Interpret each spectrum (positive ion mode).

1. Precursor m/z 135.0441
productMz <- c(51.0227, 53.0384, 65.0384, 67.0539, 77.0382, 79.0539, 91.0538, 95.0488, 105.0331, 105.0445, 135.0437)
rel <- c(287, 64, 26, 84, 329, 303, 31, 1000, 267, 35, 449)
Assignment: Ion formula C8H7O2+; adduct and structure open. Retention 7.8 min.
Peak assignments: 51.0227 = C4H3+ | 53.0384 = C4H5+ | 77.0382 = C6H5+ | 79.0539 = C6H7+ | 105.0331 = C7H5O+ | 135.0437 = C8H7O2+ precursor

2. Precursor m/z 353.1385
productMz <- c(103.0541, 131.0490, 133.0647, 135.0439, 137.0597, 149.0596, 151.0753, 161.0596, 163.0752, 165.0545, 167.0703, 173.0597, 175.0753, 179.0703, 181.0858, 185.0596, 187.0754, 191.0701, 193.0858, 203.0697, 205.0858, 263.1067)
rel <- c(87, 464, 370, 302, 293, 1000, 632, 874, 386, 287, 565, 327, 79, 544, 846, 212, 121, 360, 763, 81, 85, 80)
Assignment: Ion formula C21H21O5+; adduct and structure open. Retention 7.8 min.
Peak assignments: 103.0541 = C8H7+ | 131.0490 = C9H7O+ | 133.0647 = C9H9O+ | 135.0439 = C8H7O2+ | 137.0597 = C8H9O2+ | 149.0596 = C9H9O2+ | 151.0753 = C9H11O2+ | 161.0596 = C10H9O2+ | 163.0752 = C10H11O2+ | 165.0545 = C9H9O3+ | 167.0703 = C9H11O3+ | 173.0597 = C11H9O2+ | 175.0753 = C11H11O2+ | 179.0703 = C10H11O3+ | 181.0858 = C10H13O3+ | 185.0596 = C12H9O2+ | 187.0754 = C12H11O2+ | 191.0701 = C11H11O3+ | 193.0858 = C11H13O3+ | 203.0697 = C12H11O3+ | 205.0858 = C12H13O3+ | 263.1067 = C18H15O2+

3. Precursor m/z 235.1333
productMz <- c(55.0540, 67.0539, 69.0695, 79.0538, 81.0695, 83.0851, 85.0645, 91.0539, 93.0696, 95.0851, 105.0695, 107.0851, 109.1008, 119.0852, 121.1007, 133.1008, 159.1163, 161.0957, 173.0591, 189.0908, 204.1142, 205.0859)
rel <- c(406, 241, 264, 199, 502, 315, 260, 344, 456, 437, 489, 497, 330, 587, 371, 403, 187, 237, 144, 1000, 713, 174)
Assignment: Ion formula C14H19O3+; adduct and structure open. Retention 7.9 min.
Possible structures for C14H20O4 [M+H-H2O]+ (probability): 5,6,7-trimethoxy-4-methyl-1,2,3,4-tetrahydronaphthalen-1-ol, COc1cc2c(c(OC)c1OC)C(C)CCC2O, p=0.07 | 4,5,6-trimethoxy-3,3-dimethyl-1,2-dihydroinden-1-ol, COc1cc2c(c(OC)c1OC)C(C)(C)CC2O, p=0.03 | none of these, p=0.90
Peak assignments: 55.0540 = C4H7+ | 67.0539 = C5H7+ | 69.0695 = C5H9+ | 79.0538 = C6H7+ | 81.0695 = C6H9+ | 83.0851 = C6H11+ | 85.0645 = C5H9O+ | 91.0539 = C7H7+ | 93.0696 = C7H9+ | 95.0851 = C7H11+ | 105.0695 = C8H9+ | 107.0851 = C8H11+ | 109.1008 = C8H13+ | 119.0852 = C9H11+ | 121.1007 = C9H13+ | 133.1008 = C10H13+ | 159.1163 = C12H15+ | 161.0957 = C11H13O+ | 173.0591 = C11H9O2+ | 189.0908 = C12H13O2+ | 204.1142 = C13H16O2+• | 205.0859 = C12H13O3+

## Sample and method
Species: Piper nigrum
This injection: method: Orbitrap ID-X, LC-MS/MS
Data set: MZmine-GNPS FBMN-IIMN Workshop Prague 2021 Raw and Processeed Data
